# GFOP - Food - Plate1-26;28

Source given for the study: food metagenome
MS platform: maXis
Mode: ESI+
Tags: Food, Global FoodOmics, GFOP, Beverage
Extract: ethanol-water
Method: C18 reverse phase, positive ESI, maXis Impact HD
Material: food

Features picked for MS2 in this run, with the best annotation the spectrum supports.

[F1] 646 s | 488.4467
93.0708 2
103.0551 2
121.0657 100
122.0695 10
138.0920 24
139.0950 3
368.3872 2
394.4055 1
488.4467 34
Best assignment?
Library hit: N-Tetracosanoyltyramine; C32H57NO2; [M+H]+; CCCCCCCCCCCCCCCCCCCCCCCC(=O)NCCc1ccc(O)cc1. The spectrum does not place double bonds or branches. Belongs to Benzenoids / Phenols.
Peaks:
m/z 488.4467 C32H58NO2+ precursor
m/z 394.4055 C26H52NO+ (loss of C6H6O)
m/z 138.0920 C8H12NO+
m/z 121.0657 C8H9O+
m/z 103.0551 C8H7+
m/z 93.0708 C7H9+

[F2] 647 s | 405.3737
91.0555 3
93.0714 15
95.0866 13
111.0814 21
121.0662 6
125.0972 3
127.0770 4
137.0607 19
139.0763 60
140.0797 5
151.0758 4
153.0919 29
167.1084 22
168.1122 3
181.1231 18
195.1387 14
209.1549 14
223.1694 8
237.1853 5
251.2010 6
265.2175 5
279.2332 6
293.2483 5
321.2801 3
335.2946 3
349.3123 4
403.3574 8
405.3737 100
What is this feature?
Precursor ion composition C27H49O2+; no structure assigned.
Peaks:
m/z 405.3737 C27H49O2+ precursor
m/z 349.3123 C23H41O2+ (loss of C4H8)
m/z 321.2801 C21H37O2+ (loss of C6H12)
m/z 293.2483 C19H33O2+
m/z 279.2332 C18H31O2+
m/z 265.2175 C17H29O2+
m/z 251.2010 C16H27O2+
m/z 237.1853 C15H25O2+
m/z 209.1549 C13H21O2+
m/z 195.1387 C12H19O2+
m/z 181.1231 C11H17O2+
m/z 167.1084 C10H15O2+
m/z 153.0919 C9H13O2+
m/z 151.0758 C9H11O2+
m/z 139.0763 C8H11O2+
m/z 137.0607 C8H9O2+
m/z 127.0770 C7H11O2+
m/z 125.0972 C8H13O+
m/z 121.0662 C8H9O+
m/z 111.0814 C7H11O+
m/z 95.0866 C7H11+
m/z 93.0714 C7H9+
m/z 91.0555 C7H7+

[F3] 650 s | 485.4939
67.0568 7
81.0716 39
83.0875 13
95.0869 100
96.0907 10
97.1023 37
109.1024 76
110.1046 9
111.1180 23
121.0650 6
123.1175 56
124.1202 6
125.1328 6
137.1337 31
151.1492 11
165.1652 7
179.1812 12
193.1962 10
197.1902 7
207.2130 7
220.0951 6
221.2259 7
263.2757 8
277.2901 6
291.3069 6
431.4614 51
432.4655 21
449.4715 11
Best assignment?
Likely formula C31H64O3 ([M+H]+, ion C31H65O3+). (p = 0.94).
Peaks:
m/z 263.2757 C19H35+
m/z 207.2130 C15H27+
m/z 193.1962 C14H25+
m/z 179.1812 C13H23+
m/z 165.1652 C12H21+
m/z 151.1492 C11H19+
m/z 137.1337 C10H17+
m/z 125.1328 C9H17+
m/z 123.1175 C9H15+
m/z 111.1180 C8H15+
m/z 109.1024 C8H13+
m/z 97.1023 C7H13+
m/z 95.0869 C7H11+
Possible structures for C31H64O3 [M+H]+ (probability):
4-methyltriacontane-3,9,11-triol, CCCCCCCCCCCCCCCCCCCC(O)CC(O)CCCCC(C)C(O)CC: 0.10
other: 0.90

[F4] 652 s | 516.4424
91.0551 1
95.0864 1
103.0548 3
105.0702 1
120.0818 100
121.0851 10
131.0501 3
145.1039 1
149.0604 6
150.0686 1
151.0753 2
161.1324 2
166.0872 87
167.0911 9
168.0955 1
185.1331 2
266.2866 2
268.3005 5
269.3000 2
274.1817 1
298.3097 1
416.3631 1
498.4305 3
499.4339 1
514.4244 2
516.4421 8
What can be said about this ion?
Level 2: C33H57NO3 | [M+H]+ | CCCCCCCCCCCCCCCCCCCCCCCC(=O)NC(Cc1ccccc1)C(=O)O Chain isomers are possible.
Peaks:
m/z 516.4421 C33H58NO3+ precursor
m/z 268.3005 C18H38N+
m/z 166.0872 C9H12NO2+
m/z 149.0604 C9H9O2+
m/z 131.0501 C9H7O+
m/z 120.0818 C8H10N+
m/z 105.0702 C8H9+
m/z 103.0548 C8H7+
m/z 95.0864 C7H11+

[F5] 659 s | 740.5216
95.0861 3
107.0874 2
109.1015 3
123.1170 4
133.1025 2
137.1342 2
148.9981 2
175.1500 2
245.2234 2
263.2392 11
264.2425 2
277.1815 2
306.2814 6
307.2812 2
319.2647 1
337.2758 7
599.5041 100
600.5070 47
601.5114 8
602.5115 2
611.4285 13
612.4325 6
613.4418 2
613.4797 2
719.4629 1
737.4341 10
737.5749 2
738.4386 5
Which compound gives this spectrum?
Level 3: PE 36:4 | C41H74NO8P | [M+H]+.
Peaks:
m/z 611.4285 C38H60O4P+
m/z 599.5041 C39H67O4+
m/z 337.2758 C21H37O3+
m/z 306.2814 C20H36NO+
m/z 263.2392 C18H31O+

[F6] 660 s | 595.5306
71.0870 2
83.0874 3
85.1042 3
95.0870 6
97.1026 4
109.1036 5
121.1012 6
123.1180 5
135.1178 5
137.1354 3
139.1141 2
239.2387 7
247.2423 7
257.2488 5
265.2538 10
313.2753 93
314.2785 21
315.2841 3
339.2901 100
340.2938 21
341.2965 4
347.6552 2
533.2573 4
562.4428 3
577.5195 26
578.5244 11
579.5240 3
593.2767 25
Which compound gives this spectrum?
Ion formula probably C37H71O5+.
Peaks:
m/z 339.2901 C21H39O3+
m/z 313.2753 C19H37O3+
m/z 265.2538 C18H33O+
m/z 257.2488 C16H33O2+
m/z 239.2387 C16H31O+
m/z 135.1178 C10H15+
m/z 123.1180 C9H15+
m/z 121.1012 C9H13+
m/z 95.0870 C7H11+

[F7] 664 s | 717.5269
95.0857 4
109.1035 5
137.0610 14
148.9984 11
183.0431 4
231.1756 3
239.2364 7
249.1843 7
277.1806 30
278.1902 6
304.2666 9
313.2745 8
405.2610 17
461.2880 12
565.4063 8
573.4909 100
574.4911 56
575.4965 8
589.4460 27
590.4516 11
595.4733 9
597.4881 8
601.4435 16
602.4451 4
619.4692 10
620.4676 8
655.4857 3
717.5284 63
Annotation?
Unassigned.

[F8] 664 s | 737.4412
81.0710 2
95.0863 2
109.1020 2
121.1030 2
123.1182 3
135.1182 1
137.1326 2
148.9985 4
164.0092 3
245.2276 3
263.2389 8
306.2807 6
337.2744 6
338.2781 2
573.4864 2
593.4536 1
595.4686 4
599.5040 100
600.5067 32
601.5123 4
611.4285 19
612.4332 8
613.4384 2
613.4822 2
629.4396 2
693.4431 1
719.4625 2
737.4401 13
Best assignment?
No confident match or formula.

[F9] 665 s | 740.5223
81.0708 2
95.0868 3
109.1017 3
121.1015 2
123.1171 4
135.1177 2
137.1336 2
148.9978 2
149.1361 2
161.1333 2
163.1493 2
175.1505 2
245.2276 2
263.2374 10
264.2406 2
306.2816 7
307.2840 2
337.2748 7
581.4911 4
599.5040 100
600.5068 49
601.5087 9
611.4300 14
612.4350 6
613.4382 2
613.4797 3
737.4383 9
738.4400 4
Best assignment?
Fragments are those of a phosphatidylethanolamine. Mass fits PE 36:4, C41H74NO8P, as [M+H]+.
Peaks:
m/z 337.2748 C21H37O3+
m/z 306.2816 C20H36NO+
m/z 263.2374 C18H31O+

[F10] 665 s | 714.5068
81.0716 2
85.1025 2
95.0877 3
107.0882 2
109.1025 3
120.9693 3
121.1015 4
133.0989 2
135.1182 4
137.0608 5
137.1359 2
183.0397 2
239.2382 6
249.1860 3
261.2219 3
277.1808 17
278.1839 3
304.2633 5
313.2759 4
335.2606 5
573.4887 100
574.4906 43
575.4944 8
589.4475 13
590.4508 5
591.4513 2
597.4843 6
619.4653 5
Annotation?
Fragments are those of a phosphatidylethanolamine. Mass fits PE 34:3, C39H72NO8P, as [M+H]+. Sum composition; the individual chains are not resolved.
Peaks:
m/z 573.4887 C37H65O4+
m/z 335.2606 C21H35O3+
m/z 313.2759 C19H37O3+
m/z 277.1808 C17H25O3+
m/z 239.2382 C16H31O+
m/z 137.0608 C8H9O2+
m/z 121.1015 C9H13+

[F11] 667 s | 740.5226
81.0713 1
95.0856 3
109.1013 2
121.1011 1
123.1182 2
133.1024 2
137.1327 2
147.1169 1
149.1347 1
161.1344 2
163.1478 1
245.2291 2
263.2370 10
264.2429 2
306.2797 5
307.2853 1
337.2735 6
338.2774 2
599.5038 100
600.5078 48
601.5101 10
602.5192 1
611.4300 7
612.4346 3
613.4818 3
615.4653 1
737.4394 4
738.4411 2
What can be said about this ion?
Level 3: PE 36:4 | C41H74NO8P | [M+H]+. Only the total of carbons and double bonds is known.
Peaks:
m/z 306.2797 C20H36NO+

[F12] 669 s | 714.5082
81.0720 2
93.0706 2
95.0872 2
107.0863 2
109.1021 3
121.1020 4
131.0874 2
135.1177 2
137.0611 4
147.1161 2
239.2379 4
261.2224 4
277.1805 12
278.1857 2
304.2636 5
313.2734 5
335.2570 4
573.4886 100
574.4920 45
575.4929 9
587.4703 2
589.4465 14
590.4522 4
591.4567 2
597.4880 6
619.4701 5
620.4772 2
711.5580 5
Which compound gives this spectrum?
Fragments are those of a phosphatidylethanolamine. Mass fits PE 34:3, C39H72NO8P, as [M+H]+. Sum composition; the individual chains are not resolved.
Peaks:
m/z 573.4886 C37H65O4+
m/z 277.1805 C17H25O3+
m/z 261.2224 C18H29O+
m/z 239.2379 C16H31O+
m/z 121.1020 C9H13+

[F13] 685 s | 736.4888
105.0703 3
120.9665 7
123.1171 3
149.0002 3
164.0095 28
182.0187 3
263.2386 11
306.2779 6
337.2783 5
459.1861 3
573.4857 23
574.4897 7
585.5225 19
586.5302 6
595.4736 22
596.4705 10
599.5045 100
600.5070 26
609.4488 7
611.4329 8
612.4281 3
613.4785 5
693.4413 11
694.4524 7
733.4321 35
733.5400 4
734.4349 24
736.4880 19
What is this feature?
Likely formula C39H72NO8P ([M+Na]+, ion C39H72NNaO8P+). Likely class: Glycerophospholipids. (p = 0.93).
Peaks:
m/z 736.4880 C39H72NNaO8P+ precursor
m/z 693.4413 C36H65NNaO8P+•
m/z 613.4785 C37H67NaO3P+
m/z 599.5045 C37H68NaO4+
m/z 585.5225 C37H70NaO3+
m/z 306.2779 C18H37NNaO+
m/z 263.2386 C18H31O+
m/z 164.0095 C2H8NNaO4P+

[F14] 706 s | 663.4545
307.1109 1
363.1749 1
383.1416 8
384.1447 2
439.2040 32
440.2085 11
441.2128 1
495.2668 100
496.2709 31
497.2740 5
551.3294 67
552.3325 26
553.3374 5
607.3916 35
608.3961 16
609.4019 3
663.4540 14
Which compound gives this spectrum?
Level 2: Tris(2,4-di-tert-butylphenyl)phosphate | C42H63O4P | [M+H]+ | CC(C)(C)c1ccc(OP(=O)(Oc2ccc(C(C)(C)C)cc2C(C)(C)C)Oc2ccc(C(C)(C)C)cc2C(C)(C)C)c(C(C)(C)C)c1.
Peaks:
m/z 663.4540 C42H64O4P+ precursor
m/z 551.3294 C34H48O4P+
m/z 495.2668 C30H40O4P+
m/z 439.2040 C26H32O4P+
m/z 383.1416 C22H24O4P+

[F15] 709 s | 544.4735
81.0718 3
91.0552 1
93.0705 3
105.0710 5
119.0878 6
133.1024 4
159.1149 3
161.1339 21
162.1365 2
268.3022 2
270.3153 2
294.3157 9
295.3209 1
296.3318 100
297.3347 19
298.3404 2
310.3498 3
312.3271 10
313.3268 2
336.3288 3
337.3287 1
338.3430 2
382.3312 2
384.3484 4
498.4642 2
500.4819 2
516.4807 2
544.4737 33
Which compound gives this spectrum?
Level 4: C35H61NO3 | [M+H]+.
Peaks:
m/z 544.4737 C35H62NO3+ precursor
m/z 312.3271 C20H42NO+
m/z 296.3318 C20H42N+
m/z 161.1339 C12H17+
m/z 105.0710 C8H9+

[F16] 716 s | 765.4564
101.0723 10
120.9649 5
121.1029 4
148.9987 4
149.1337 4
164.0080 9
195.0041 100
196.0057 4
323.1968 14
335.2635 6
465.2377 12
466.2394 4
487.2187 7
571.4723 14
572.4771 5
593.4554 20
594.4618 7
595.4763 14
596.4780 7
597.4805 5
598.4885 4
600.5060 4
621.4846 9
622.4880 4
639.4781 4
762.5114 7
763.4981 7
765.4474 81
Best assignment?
No annotation.

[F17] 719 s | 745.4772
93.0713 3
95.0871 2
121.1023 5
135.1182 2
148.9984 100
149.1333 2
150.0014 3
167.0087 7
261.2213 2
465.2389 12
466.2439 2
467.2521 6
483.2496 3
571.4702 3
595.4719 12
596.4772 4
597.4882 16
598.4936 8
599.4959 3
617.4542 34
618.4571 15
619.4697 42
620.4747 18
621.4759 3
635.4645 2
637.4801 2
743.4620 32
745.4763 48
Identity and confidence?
Likely formula C41H71O8P ([M+Na]+, ion C41H71NaO8P+). Likely class: Glycerophospholipids. (p = 0.93).
Peaks:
m/z 745.4763 C41H71NaO8P+ precursor
m/z 597.4882 C37H66NaO4+
m/z 465.2389 C23H39NaO6P+
m/z 167.0087 C2H9NaO5P+
m/z 148.9984 C2H7NaO4P+
m/z 121.1023 C9H13+
Possible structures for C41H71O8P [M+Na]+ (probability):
CCC=CCC=CCC=CCCCCCCCC(=O)OC(COC(=O)CCCCCCCC=CCC=CCCCCC)COP(=O)(O)OCC: 0.30
other: 0.70

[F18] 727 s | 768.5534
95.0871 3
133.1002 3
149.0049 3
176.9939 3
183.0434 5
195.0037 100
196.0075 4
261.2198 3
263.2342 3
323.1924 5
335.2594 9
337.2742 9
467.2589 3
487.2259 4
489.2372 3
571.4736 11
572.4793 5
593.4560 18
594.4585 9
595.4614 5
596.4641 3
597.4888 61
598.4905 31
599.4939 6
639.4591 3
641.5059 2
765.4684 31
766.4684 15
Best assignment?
No confident match or formula.

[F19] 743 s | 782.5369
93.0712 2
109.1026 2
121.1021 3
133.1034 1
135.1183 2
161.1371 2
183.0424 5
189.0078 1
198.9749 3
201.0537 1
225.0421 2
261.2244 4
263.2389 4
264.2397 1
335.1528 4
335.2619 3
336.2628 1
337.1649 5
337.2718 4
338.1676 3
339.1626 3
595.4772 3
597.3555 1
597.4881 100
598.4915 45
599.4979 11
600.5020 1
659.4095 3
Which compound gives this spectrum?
No annotation.

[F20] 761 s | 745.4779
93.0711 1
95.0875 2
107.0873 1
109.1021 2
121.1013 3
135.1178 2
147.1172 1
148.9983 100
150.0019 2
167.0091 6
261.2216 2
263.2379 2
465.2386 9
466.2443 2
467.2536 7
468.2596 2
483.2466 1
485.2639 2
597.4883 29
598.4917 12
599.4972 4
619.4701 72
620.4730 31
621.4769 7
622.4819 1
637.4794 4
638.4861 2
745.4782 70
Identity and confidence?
Likely formula C41H71O8P ([M+Na]+, ion C41H71NaO8P+). Likely class: Glycerophospholipids. (p = 0.95).
Peaks:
m/z 745.4782 C41H71NaO8P+ precursor
m/z 597.4883 C37H66NaO4+
m/z 465.2386 C23H39NaO6P+
m/z 167.0091 C2H9NaO5P+
m/z 148.9983 C2H7NaO4P+
Possible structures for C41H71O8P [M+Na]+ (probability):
CCC=CCC=CCC=CCCCCCCCC(=O)OC(COC(=O)CCCCCCCC=CCC=CCCCCC)COP(=O)(O)OCC: 0.30
other: 0.70

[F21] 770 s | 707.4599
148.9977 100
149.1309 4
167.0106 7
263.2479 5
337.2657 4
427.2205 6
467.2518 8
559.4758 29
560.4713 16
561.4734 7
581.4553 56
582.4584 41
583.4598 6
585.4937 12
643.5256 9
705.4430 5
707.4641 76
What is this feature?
Likely formula C38H69O8P ([M+Na]+, ion C38H69NaO8P+). Likely class: Glycerophospholipids. (p = 0.97).
Peaks:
m/z 707.4641 C38H69NaO8P+ precursor
m/z 148.9977 C2H7NaO4P+
Possible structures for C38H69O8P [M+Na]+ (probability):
CCC=CCC=CCC=CCCCCCCCC(=O)OC(COC(=O)CCCCCCCCCCCCCC)COP(=O)(O)OCC: 0.48
CCC=CCC=CCC=CCCCCCCCC(=O)OCC(COP(=O)(O)OCC)OC(=O)CCCCCCCCCCCCCC (in silico): 0.03
other: 0.49

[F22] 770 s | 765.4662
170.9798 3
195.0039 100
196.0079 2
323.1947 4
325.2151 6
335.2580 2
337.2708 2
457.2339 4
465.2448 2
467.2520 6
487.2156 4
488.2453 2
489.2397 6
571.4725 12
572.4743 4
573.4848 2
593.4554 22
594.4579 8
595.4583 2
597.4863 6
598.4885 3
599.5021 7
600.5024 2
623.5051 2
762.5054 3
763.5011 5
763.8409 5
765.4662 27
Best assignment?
Formula only (level 4): C40H71O10P, [M+Na]+.
Peaks:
m/z 765.4662 C40H71NaO10P+ precursor
m/z 599.5021 C37H68NaO4+
m/z 571.4725 C35H64NaO4+
m/z 489.2397 C25H39NaO6P+
m/z 195.0039 C3H9NaO6P+
